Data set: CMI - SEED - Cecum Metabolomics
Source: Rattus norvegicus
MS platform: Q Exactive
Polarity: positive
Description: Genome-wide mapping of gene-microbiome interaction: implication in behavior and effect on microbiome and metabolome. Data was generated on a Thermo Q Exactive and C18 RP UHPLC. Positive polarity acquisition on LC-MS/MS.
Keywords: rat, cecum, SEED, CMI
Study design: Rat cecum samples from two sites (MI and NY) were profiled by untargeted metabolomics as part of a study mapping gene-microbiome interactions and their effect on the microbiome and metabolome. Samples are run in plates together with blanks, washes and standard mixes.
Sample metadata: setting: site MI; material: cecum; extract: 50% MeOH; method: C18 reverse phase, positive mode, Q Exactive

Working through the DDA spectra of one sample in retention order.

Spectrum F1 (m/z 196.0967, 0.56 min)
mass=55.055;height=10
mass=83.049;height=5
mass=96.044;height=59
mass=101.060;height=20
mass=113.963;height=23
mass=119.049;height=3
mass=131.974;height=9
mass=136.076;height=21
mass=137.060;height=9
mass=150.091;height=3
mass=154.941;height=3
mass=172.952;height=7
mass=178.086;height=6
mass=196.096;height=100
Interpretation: Composition C10H14NO3+; not identified further.
Peak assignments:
- 55.055: C4H7+
- 83.049: C5H7O+
- 96.044: C5H6NO+
- 101.060: C5H9O2+
- 119.049: C8H7O+
- 136.076: C8H10NO+
- 137.060: C8H9O2+
- 150.091: C9H12NO+
- 178.086: C10H12NO2+
- 196.096: precursor
Candidates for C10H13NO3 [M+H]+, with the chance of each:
- 5-(4-oxo-1-pyridinyl)pentanoic acid, O=C(O)CCCCn1ccc(=O)cc1: 14%
- O=C([O-])CCCC[n+]1cccc(O)c1 (in silico): 4%
- something else: 82%

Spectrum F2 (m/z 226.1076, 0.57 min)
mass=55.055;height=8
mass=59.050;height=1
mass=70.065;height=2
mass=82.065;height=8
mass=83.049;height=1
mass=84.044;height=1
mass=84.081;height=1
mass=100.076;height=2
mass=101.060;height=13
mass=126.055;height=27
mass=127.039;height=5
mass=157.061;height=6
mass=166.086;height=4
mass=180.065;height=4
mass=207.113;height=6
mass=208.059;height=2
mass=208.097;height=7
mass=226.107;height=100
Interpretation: C11H16NO4+; most likely C11H15NO4 as [M+H]+. No structure assigned.
Peak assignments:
- 55.055: C4H7+
- 59.050: C3H7O+
- 70.065: C4H8N+
- 82.065: C5H8N+
- 83.049: C5H7O+
- 84.044: C4H6NO+
- 84.081: C5H10N+
- 100.076: C5H10NO+
- 101.060: C5H9O2+
- 126.055: C6H8NO2+
- 127.039: C6H7O3+
- 166.086: C9H12NO2+
- 180.065: C9H10NO3+
- 208.097: C11H14NO3+
- 226.107: precursor
Candidates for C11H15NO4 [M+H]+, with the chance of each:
- 5-(3-hydroxy-2-methyl-4-oxo-1-pyridinyl)pentanoic acid, Cc1c(O)c(=O)ccn1CCCCC(=O)O: 17%
- Cc1cc(O)cc(=O)n1CCCCC(=O)O (in silico): 6%
- something else: 77%

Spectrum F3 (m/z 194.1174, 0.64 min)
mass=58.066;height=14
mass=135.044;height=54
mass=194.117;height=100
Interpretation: C11H16NO2+; most likely C11H15NO2 as [M+H]+. No structure assigned.
Peak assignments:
- 58.066: C3H8N+
- 135.044: C8H7O2+
- 194.117: precursor
Candidates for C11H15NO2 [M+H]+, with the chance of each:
- 1,3-Benzodioxolylbutanamine, CCC(N)Cc1ccc2c(c1)OCO2: 22%
- 3-[[ethyl(methyl)amino]methyl]benzoic acid, CCN(C)Cc1cccc(C(=O)O)c1: 5%
- CNC(C)Cc1cccc(C(=O)O)c1 (in silico): 3%
- something else: 70%

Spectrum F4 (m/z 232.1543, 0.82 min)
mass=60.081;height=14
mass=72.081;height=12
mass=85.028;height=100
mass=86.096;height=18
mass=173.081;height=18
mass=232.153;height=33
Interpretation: Level 3: CAR 4:0 | C11H21NO4 | [M+H]+.
Peak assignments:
- 60.081: C3H10N+
- 72.081: C4H10N+
- 85.028: C4H5O2+
- 86.096: C5H12N+
- 173.081: C8H13O4+
- 232.153: precursor

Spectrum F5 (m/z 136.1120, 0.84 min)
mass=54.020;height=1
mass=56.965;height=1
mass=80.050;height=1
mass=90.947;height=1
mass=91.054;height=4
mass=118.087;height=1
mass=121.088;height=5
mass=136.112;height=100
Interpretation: Composition C9H14N+; not identified further.
Peak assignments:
- 80.050: C5H6N+
- 91.054: C7H7+
- 121.088: C8H11N+•
- 136.112: precursor

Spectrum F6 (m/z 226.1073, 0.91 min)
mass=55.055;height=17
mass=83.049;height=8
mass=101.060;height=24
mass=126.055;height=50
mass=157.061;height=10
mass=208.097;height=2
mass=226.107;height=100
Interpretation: Ion formula probably C11H16NO4+.
Peak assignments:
- 55.055: C4H7+
- 83.049: C5H7O+
- 101.060: C5H9O2+
- 126.055: C6H8NO2+
- 208.097: C11H14NO3+
- 226.107: precursor
Candidates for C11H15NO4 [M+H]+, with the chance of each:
- 5-(3-hydroxy-2-methyl-4-oxo-1-pyridinyl)pentanoic acid, Cc1c(O)c(=O)ccn1CCCCC(=O)O: 35%
- something else: 65%

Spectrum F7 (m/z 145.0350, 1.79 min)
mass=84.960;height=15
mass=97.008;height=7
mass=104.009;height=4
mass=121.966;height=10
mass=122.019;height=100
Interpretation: Unassigned.

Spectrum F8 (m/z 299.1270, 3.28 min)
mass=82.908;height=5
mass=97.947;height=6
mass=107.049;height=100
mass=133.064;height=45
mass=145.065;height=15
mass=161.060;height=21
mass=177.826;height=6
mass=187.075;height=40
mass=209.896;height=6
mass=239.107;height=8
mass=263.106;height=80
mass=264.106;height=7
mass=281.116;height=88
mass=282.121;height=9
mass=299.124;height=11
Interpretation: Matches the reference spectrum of Enterolactone. Formula C18H18O4, ion [M+H]+, structure C1OC(=O)C(Cc2cccc(O)c2)C1Cc1cccc(O)c1. Class: Lignans, neolignans and related compounds > Furanoid lignans.
Peak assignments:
- 107.049: C7H7O+ (*Cc1cccc(O)c1)
- 133.064: C9H9O+
- 145.065: C10H9O+
- 161.060: C10H9O2+
- 187.075: C12H11O2+
- 239.107: C16H15O2+
- 263.106: C18H15O2+
- 281.116: C18H17O3+
- 299.124: precursor

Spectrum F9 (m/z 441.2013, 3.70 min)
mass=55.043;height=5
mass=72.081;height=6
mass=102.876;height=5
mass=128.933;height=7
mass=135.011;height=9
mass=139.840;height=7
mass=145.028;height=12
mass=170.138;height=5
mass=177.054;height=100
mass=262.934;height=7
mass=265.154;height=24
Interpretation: Best structure, with high confidence: Diferuloyl putrescine, COc1cc(C=CC(=O)NCCCCNC(=O)C=Cc2ccc(O)c(OC)c2)ccc1O (C24H28N2O6, [M+H]+). Class: Cinnamic acids and derivatives.
Peak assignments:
- 72.081: C4H10N+
- 145.028: C9H5O2+
- 177.054: C10H9O3+ feruloyl acylium
- 265.154: C14H21N2O3+ (*NCCCCNC(=O)C=Cc1ccc(O)c(OC)c1)
Candidates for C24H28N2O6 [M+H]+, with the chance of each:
- Diferuloyl putrescine, COc1cc(C=CC(=O)NCCCCNC(=O)C=Cc2ccc(O)c(OC)c2)ccc1O: 91%
- something else: 9%

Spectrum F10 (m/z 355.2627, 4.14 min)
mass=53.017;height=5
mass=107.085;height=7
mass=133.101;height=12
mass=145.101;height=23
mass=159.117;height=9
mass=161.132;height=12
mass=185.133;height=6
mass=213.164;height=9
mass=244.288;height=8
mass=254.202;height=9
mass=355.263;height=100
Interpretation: C24H35O2+; most likely C24H38O4 as [M+H-2H2O]+. No structure assigned. Class: Steroids and steroid derivatives.
Peak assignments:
- 107.085: C8H11+
- 133.101: C10H13+
- 145.101: C11H13+
- 159.117: C12H15+
- 161.132: C12H17+
- 185.133: C14H17+
- 213.164: C16H21+
- 254.202: C19H26+•
- 355.263: precursor
Candidates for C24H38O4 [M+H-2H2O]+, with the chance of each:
- Apocholic acid, CC(CCC(=O)O)C1CCC2=C3CCC4CC(O)CCC4(C)C3CC(O)C21C: 43%
- 3alpha,7beta-Dihydroxy-5beta-chol-22-en-24-oic Acid, CC(C=CC(=O)O)C1CCC2C3C(O)CC4CC(O)CCC4(C)C3CCC12C: 8%
- 7alpha,12alpha-Dihydroxy-5beta-chol-2-en-24-oic Acid, CC(CCC(=O)O)C1CCC2C3C(O)CC4CC=CCC4(C)C3CC(O)C12C: 3%
- something else: 46%

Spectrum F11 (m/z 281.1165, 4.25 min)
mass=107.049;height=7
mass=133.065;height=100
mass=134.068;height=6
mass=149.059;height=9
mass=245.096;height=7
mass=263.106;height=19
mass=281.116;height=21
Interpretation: Composition C18H17O3+; not identified further. Class: Furanoid lignans.
Peak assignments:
- 107.049: C7H7O+
- 133.065: C9H9O+
- 149.059: C9H9O2+
- 245.096: C18H13O+
- 263.106: C18H15O2+
- 281.116: precursor
Candidates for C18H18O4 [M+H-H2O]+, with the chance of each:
- Enterolactone, O=C1OCC(Cc2cccc(O)c2)C1Cc1cccc(O)c1: 30%
- something else: 70%

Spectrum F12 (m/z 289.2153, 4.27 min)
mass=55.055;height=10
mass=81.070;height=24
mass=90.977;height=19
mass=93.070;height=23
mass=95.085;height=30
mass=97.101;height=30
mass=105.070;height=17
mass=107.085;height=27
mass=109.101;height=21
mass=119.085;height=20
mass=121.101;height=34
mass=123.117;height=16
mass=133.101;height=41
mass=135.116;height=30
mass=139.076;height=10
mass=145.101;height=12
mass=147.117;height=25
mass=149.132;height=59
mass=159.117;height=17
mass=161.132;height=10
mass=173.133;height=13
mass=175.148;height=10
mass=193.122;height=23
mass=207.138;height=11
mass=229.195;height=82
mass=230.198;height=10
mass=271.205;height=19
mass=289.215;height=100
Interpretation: Composition C19H29O2+; not identified further.
Peak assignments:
- 55.055: C4H7+
- 81.070: C6H9+
- 93.070: C7H9+
- 95.085: C7H11+
- 97.101: C7H13+
- 105.070: C8H9+
- 107.085: C8H11+
- 109.101: C8H13+
- 119.085: C9H11+
- 121.101: C9H13+
- 123.117: C9H15+
- 133.101: C10H13+
- 135.116: C10H15+
- 139.076: C8H11O2+
- 145.101: C11H13+
- 147.117: C11H15+
- 149.132: C11H17+
- 159.117: C12H15+
- 161.132: C12H17+
- 173.133: C13H17+
- 175.148: C13H19+
- 193.122: C12H17O2+
- 207.138: C13H19O2+
- 229.195: C17H25+
- 271.205: C19H27O+
- 289.215: precursor

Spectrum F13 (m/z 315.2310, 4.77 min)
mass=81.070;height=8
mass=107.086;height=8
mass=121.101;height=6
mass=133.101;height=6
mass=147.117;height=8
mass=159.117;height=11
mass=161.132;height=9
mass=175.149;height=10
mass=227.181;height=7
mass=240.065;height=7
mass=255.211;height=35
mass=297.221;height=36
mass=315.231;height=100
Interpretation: Composition C21H31O2+; not identified further. Class: Steroids and steroid derivatives.
Peak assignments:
- 81.070: C6H9+
- 107.086: C8H11+
- 121.101: C9H13+
- 133.101: C10H13+
- 147.117: C11H15+
- 159.117: C12H15+
- 161.132: C12H17+
- 175.149: C13H19+
- 255.211: C19H27+
- 297.221: C21H29O+
- 315.231: precursor
Candidates, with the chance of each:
- 17alpha-hydroxypregnenolone, CC(=O)C1(O)CCC2C3CC=C4CC(O)CCC4(C)C3CCC21C as [M+H-H2O]+: 30%
- 16-Dehydropregnenolone, CC(=O)C1=CCC2C3CC=C4CC(O)CCC4(C)C3CCC12C as [M+H]+: 11%
- CC(=O)C12OC1CC1C3CCC4CC(O)CCC4(C)C3CCC12C as [M+H-H2O]+: 8%
- Tetrahydrodeoxycortisol, CC12CCC(O)CC1CCC1C2CCC2(C)C1CCC2(O)C(=O)CO as [M+H-2H2O]+: 7%
- CC(=O)C12OC1CC1C3CCC4CC=CCC4(C)C3CCC12C as [M+H]+ (in silico): 4%
- something else: 40%

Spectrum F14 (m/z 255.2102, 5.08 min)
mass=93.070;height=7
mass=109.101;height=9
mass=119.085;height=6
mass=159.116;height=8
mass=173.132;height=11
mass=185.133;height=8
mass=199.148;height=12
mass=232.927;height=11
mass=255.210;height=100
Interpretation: Composition C19H27+; not identified further.
Peak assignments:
- 93.070: C7H9+
- 109.101: C8H13+
- 119.085: C9H11+
- 173.132: C13H17+
- 185.133: C14H17+
- 199.148: C15H19+
- 255.210: precursor

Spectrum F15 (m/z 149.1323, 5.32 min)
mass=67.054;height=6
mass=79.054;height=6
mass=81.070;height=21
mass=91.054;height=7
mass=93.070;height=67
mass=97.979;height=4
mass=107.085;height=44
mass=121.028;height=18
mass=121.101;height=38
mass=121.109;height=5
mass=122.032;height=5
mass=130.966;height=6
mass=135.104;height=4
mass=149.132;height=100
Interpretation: Composition C11H17+; not identified further.
Peak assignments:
- 67.054: C5H7+
- 79.054: C6H7+
- 81.070: C6H9+
- 91.054: C7H7+
- 93.070: C7H9+
- 107.085: C8H11+
- 121.101: C9H13+
- 149.132: precursor

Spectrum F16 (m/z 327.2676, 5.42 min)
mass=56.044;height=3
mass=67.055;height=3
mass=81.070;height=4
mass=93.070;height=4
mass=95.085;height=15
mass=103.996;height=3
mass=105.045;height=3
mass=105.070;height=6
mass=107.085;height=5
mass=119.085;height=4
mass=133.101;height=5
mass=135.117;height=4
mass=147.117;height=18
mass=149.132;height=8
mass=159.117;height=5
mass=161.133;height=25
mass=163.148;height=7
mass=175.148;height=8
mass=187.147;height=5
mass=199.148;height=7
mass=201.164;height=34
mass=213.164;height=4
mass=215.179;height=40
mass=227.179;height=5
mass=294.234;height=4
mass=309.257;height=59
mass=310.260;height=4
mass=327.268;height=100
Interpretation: Composition C23H35O+; not identified further. Class: Steroids and steroid derivatives.
Peak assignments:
- 67.055: C5H7+
- 81.070: C6H9+
- 93.070: C7H9+
- 95.085: C7H11+
- 105.070: C8H9+
- 107.085: C8H11+
- 119.085: C9H11+
- 133.101: C10H13+
- 135.117: C10H15+
- 147.117: C11H15+
- 149.132: C11H17+
- 159.117: C12H15+
- 161.133: C12H17+
- 163.148: C12H19+
- 175.148: C13H19+
- 187.147: C14H19+
- 199.148: C15H19+
- 201.164: C15H21+
- 213.164: C16H21+
- 215.179: C16H23+
- 227.179: C17H23+
- 309.257: C23H33+
- 327.268: precursor
Candidates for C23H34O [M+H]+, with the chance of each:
- C=C1C=CCC23CCC4C(CCC5CC(O)CCC54C)C2CCC13: 7%
- C#CC(C)C1CCC2C3CC=C4CC(O)CCC4(C)C3CCC12C: 6%
- CC1CC(O)CC2CCC3=C4CCC5CCCCC5C4=CCC3C12: 3%
- something else: 84%

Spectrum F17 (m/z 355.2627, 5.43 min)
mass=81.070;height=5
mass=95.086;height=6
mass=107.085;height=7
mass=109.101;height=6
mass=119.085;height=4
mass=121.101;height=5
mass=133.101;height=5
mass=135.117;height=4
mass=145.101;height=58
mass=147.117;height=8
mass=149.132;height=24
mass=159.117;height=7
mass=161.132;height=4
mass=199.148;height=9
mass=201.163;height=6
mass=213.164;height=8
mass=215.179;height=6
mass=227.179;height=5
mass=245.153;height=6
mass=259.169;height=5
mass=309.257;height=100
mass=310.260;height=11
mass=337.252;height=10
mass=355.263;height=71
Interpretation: Composition C24H35O2+; not identified further. Class: Steroids and steroid derivatives.
Peak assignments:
- 81.070: C6H9+
- 95.086: C7H11+
- 107.085: C8H11+
- 109.101: C8H13+
- 119.085: C9H11+
- 121.101: C9H13+
- 133.101: C10H13+
- 135.117: C10H15+
- 145.101: C11H13+
- 147.117: C11H15+
- 149.132: C11H17+
- 159.117: C12H15+
- 161.132: C12H17+
- 199.148: C15H19+
- 201.163: C15H21+
- 213.164: C16H21+
- 215.179: C16H23+
- 227.179: C17H23+
- 245.153: C16H21O2+
- 259.169: C17H23O2+
- 309.257: C23H33+
- 337.252: C24H33O+
- 355.263: precursor

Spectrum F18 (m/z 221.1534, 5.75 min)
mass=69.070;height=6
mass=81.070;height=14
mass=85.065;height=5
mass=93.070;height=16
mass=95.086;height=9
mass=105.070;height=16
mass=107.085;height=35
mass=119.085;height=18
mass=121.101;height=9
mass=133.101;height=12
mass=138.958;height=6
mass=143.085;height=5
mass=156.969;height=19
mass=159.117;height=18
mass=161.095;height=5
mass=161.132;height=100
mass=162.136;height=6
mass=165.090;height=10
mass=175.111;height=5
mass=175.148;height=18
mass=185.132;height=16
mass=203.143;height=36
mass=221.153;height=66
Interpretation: Composition C14H21O2+; not identified further.
Peak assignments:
- 69.070: C5H9+
- 81.070: C6H9+
- 85.065: C5H9O+
- 93.070: C7H9+
- 95.086: C7H11+
- 105.070: C8H9+
- 107.085: C8H11+
- 119.085: C9H11+
- 121.101: C9H13+
- 133.101: C10H13+
- 143.085: C11H11+
- 159.117: C12H15+
- 161.095: C11H13O+
- 161.132: C12H17+
- 165.090: C10H13O2+
- 175.111: C12H15O+
- 175.148: C13H19+
- 185.132: C14H17+
- 203.143: C14H19O+
- 221.153: precursor

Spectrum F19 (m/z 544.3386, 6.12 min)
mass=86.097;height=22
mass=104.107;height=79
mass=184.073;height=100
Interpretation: Fragments are those of a lysophosphatidylcholine. Mass fits LPC 20:4, C28H50NO7P, as [M+H]+.
Peak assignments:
- 86.097: C5H12N+
- 104.107: C5H14NO+
- 184.073: C5H15NO4P+

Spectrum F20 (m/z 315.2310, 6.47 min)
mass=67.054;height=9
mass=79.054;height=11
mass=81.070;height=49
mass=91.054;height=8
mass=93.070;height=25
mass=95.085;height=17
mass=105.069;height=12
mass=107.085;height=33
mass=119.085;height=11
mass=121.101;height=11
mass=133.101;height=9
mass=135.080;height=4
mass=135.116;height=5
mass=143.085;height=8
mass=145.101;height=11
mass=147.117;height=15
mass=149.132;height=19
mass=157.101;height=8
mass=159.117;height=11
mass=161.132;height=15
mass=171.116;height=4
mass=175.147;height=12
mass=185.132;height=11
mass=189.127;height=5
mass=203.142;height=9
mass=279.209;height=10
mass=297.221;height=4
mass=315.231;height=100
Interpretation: Composition C21H31O2+; not identified further. Class: Steroids and steroid derivatives.
Peak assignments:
- 67.054: C5H7+
- 79.054: C6H7+
- 81.070: C6H9+
- 91.054: C7H7+
- 93.070: C7H9+
- 95.085: C7H11+
- 105.069: C8H9+
- 107.085: C8H11+
- 119.085: C9H11+
- 121.101: C9H13+
- 133.101: C10H13+
- 135.080: C9H11O+
- 135.116: C10H15+
- 143.085: C11H11+
- 145.101: C11H13+
- 147.117: C11H15+
- 149.132: C11H17+
- 157.101: C12H13+
- 159.117: C12H15+
- 161.132: C12H17+
- 171.116: C13H15+
- 175.147: C13H19+
- 185.132: C14H17+
- 189.127: C13H17O+
- 203.142: C14H19O+
- 297.221: C21H29O+
- 315.231: precursor

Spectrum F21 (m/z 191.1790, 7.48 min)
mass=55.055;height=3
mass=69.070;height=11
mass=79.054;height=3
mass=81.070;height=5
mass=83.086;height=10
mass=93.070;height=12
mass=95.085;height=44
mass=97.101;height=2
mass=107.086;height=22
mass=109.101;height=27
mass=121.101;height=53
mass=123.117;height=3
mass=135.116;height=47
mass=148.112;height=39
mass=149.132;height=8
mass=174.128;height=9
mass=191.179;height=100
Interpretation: Composition C14H23+; not identified further.
Peak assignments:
- 55.055: C4H7+
- 69.070: C5H9+
- 79.054: C6H7+
- 81.070: C6H9+
- 83.086: C6H11+
- 93.070: C7H9+
- 95.085: C7H11+
- 97.101: C7H13+
- 107.086: C8H11+
- 109.101: C8H13+
- 121.101: C9H13+
- 123.117: C9H15+
- 135.116: C10H15+
- 149.132: C11H17+
- 191.179: precursor

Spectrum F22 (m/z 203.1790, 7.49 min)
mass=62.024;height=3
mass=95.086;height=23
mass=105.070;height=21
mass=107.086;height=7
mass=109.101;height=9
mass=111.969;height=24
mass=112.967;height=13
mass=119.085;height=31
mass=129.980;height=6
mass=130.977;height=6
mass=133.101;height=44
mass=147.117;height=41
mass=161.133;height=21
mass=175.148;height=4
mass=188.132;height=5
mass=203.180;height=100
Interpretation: Composition C15H23+; not identified further.
Peak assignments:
- 95.086: C7H11+
- 105.070: C8H9+
- 107.086: C8H11+
- 109.101: C8H13+
- 119.085: C9H11+
- 133.101: C10H13+
- 147.117: C11H15+
- 161.133: C12H17+
- 175.148: C13H19+
- 203.180: precursor
